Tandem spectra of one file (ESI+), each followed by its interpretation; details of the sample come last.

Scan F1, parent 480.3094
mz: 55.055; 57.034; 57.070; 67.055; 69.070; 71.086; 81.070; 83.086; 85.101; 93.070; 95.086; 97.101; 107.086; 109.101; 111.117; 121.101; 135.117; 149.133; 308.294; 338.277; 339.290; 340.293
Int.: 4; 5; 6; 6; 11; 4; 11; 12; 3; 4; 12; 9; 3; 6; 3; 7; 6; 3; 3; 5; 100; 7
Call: Lipid: LPE 18:1 (C23H46NO7P, [M+H]+). Retention 7.7 min.
Annotated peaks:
- 339.290: C21H39O3+
- 135.117: C10H15+
- 109.101: C8H13+
- 97.101: C7H13+
- 95.086: C7H11+
- 83.086: C6H11+
- 81.070: C6H9+
- 71.086: C5H11+
- 69.070: C5H9+
- 67.055: C5H7+
- 57.070: C4H9+
- 57.034: C3H5O+

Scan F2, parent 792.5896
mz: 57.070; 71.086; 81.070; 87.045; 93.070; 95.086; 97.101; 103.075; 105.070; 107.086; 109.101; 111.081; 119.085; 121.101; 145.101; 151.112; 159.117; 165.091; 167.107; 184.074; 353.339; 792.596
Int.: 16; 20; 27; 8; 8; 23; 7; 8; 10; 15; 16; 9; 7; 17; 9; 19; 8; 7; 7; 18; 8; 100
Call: Lipid: PC O-38:6 (C46H82NO7P, [M+H]+). Sum composition; the individual chains are not resolved. Retention 7.3 min.
Annotated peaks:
- 792.596: C46H83NO7P+ (precursor)
- 184.074: C5H15NO4P+
- 167.107: C10H15O2+
- 165.091: C10H13O2+
- 159.117: C12H15+
- 151.112: C10H15O+
- 145.101: C11H13+
- 119.085: C9H11+
- 111.081: C7H11O+
- 109.101: C8H13+
- 107.086: C8H11+
- 105.070: C8H9+
- 103.075: C5H11O2+
- 97.101: C7H13+
- 95.086: C7H11+
- 93.070: C7H9+
- 87.045: C4H7O2+
- 81.070: C6H9+
- 71.086: C5H11+
- 57.070: C4H9+

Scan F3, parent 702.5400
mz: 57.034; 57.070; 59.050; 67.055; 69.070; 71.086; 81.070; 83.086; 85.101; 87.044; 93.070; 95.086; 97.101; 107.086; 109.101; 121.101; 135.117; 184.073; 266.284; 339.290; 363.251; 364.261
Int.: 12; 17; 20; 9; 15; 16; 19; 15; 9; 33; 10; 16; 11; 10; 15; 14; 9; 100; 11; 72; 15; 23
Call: The ion is C39H77NO7P+. Likely class: Glycerophospholipids. Retention 7.4 min.
Annotated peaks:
- 363.251: C22H35O4+
- 339.290: C21H39O3+
- 266.284: C18H36N+
- 184.073: C5H15NO4P+
- 135.117: C10H15+
- 109.101: C8H13+
- 107.086: C8H11+
- 97.101: C7H13+
- 95.086: C7H11+
- 93.070: C7H9+
- 87.044: C4H7O2+
- 85.101: C6H13+
- 83.086: C6H11+
- 81.070: C6H9+
- 71.086: C5H11+
- 69.070: C5H9+
- 67.055: C5H7+
- 59.050: C3H7O+
- 57.070: C4H9+
- 57.034: C3H5O+

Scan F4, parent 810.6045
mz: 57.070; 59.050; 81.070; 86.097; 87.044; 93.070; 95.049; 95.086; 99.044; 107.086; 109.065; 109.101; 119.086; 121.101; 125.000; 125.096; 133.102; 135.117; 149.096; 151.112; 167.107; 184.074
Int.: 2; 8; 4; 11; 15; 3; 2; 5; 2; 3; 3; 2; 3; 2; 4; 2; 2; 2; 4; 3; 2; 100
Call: Fragments are those of a phosphatidylcholine. Mass fits PC 38:4, C46H84NO8P, as [M+H]+. Sum composition; the individual chains are not resolved. Retention 7.1 min.
Annotated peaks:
- 184.074: C5H15NO4P+
- 125.000: C2H6O4P+
- 95.086: C7H11+
- 87.044: C4H7O2+
- 86.097: C5H12N+
- 81.070: C6H9+
- 59.050: C3H7O+

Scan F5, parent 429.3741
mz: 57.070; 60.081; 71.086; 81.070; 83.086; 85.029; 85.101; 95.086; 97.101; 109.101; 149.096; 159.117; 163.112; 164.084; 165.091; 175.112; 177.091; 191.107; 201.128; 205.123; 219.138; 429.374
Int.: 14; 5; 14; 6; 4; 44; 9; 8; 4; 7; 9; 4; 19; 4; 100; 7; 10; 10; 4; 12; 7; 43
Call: The ion is C29H49O2+. Likely class: Prenol lipids. Retention 7.1 min.
Annotated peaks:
- 429.374: C29H49O2+ (precursor)
- 219.138: C14H19O2+
- 205.123: C13H17O2+
- 191.107: C12H15O2+
- 177.091: C11H13O2+
- 175.112: C12H15O+
- 165.091: C10H13O2+
- 163.112: C11H15O+
- 109.101: C8H13+
- 95.086: C7H11+
- 85.101: C6H13+
- 85.029: C4H5O2+
- 83.086: C6H11+
- 81.070: C6H9+
- 71.086: C5H11+
- 57.070: C4H9+
Ranked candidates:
- Cc1c(C)c2c(c(C)c1O)C=CC(C)(CCCC(C)CCCC(C)CCCC(C)C)O2 as [M+H]+ (0.12)
- Tocopherylquinone, CC1=C(C)C(=O)C(CCC(C)(O)CCCC(C)CCCC(C)CCCC(C)C)=C(C)C1=O as [M+H-H2O]+ (0.09)
- Cc1c(C)c2c(c(C)c1O)CCC(C)(CCCC(C)CCCC(C)CCCC(C)(C)O)O2 as [M+H-H2O]+ (0.04)
- 13-hydroxy-alpha-tocopherol, Cc1c(C)c2c(c(C)c1O)CCC(C)(CCCC(C)CCCC(C)CCCC(C)CO)O2 as [M+H-H2O]+ (0.03)
- something else (0.72)

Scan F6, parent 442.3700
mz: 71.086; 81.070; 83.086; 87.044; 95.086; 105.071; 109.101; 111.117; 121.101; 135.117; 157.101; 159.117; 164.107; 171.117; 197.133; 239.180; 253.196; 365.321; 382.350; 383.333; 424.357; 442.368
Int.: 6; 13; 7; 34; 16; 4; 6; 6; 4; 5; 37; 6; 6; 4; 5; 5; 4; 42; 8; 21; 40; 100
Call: The ion is C29H48NO2+. Retention 7.1 min.
Annotated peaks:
- 442.368: C29H48NO2+ (precursor)
- 424.357: C29H46NO+
- 383.333: C27H43O+
- 365.321: C27H41+
- 253.196: C19H25+
- 239.180: C18H23+
- 197.133: C15H17+
- 171.117: C13H15+
- 164.107: C10H14NO+
- 159.117: C12H15+
- 157.101: C12H13+
- 135.117: C10H15+
- 111.117: C8H15+
- 109.101: C8H13+
- 105.071: C8H9+
- 95.086: C7H11+
- 87.044: C4H7O2+
- 83.086: C6H11+
- 81.070: C6H9+
- 71.086: C5H11+

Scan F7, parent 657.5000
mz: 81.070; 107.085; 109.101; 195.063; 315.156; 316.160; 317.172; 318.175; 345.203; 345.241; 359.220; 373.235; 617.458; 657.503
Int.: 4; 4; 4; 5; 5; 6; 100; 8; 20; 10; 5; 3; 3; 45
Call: Unknown. Retention 7.4 min.

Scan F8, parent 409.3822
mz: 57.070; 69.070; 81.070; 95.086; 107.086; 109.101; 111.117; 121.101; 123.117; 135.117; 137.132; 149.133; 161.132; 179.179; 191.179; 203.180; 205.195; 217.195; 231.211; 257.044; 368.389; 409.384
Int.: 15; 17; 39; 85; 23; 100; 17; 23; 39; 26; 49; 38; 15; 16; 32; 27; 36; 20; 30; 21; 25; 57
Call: The ion is C30H49+. Retention 7.7 min.
Annotated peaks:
- 409.384: C30H49+ (precursor)
- 231.211: C17H27+
- 217.195: C16H25+
- 205.195: C15H25+
- 203.180: C15H23+
- 191.179: C14H23+
- 179.179: C13H23+
- 161.132: C12H17+
- 149.133: C11H17+
- 137.132: C10H17+
- 135.117: C10H15+
- 123.117: C9H15+
- 111.117: C8H15+
- 109.101: C8H13+
- 107.086: C8H11+
- 95.086: C7H11+
- 81.070: C6H9+
- 69.070: C5H9+
- 57.070: C4H9+

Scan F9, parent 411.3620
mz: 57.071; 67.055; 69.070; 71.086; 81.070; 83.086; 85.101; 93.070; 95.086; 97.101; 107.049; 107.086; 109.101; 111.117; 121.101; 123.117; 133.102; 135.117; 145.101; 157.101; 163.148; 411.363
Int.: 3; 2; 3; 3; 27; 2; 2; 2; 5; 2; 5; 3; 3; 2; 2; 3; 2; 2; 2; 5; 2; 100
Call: The ion is C29H47O+. Likely class: Steroids and steroid derivatives. Retention 6.9 min.
Annotated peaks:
- 411.363: C29H47O+ (precursor)
- 163.148: C12H19+
- 157.101: C12H13+
- 145.101: C11H13+
- 135.117: C10H15+
- 123.117: C9H15+
- 111.117: C8H15+
- 109.101: C8H13+
- 107.086: C8H11+
- 107.049: C7H7O+
- 97.101: C7H13+
- 95.086: C7H11+
- 93.070: C7H9+
- 85.101: C6H13+
- 83.086: C6H11+
- 81.070: C6H9+
- 71.086: C5H11+
- 69.070: C5H9+
- 67.055: C5H7+
- 57.071: C4H9+

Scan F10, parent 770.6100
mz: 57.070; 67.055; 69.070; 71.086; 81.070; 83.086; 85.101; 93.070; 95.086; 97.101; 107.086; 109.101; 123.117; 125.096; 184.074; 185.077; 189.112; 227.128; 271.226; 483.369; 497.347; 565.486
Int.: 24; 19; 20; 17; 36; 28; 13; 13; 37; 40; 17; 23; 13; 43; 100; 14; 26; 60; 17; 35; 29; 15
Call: Level 3: PC O-36:3 | C44H84NO7P | [M+H]+. Retention 7.0 min.
Annotated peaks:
- 271.226: C16H31O3+
- 227.128: C12H19O4+
- 189.112: C9H17O4+
- 184.074: C5H15NO4P+
- 123.117: C9H15+
- 109.101: C8H13+
- 107.086: C8H11+
- 97.101: C7H13+
- 95.086: C7H11+
- 93.070: C7H9+
- 85.101: C6H13+
- 83.086: C6H11+
- 81.070: C6H9+
- 71.086: C5H11+
- 69.070: C5H9+
- 67.055: C5H7+
- 57.070: C4H9+

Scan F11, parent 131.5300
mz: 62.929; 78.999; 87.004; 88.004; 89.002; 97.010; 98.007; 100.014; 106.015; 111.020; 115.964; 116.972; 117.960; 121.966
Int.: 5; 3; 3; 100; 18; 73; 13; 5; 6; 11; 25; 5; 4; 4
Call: No confident match or formula. Retention 7.2 min.

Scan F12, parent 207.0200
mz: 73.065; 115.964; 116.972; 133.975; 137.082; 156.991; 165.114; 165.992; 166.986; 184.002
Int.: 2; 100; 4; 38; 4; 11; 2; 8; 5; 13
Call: No annotation. Retention 6.8 min.

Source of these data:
Organism or sample type: Homo sapiens
Mass spectrometer: Q Exactive
Sample: method: C18 positive ESI, Q Exactive; clinical group: healthy; extract: ethanol-water (9:1); material: oral cavity
Project: Amerindians UrbanizationGradient
Repository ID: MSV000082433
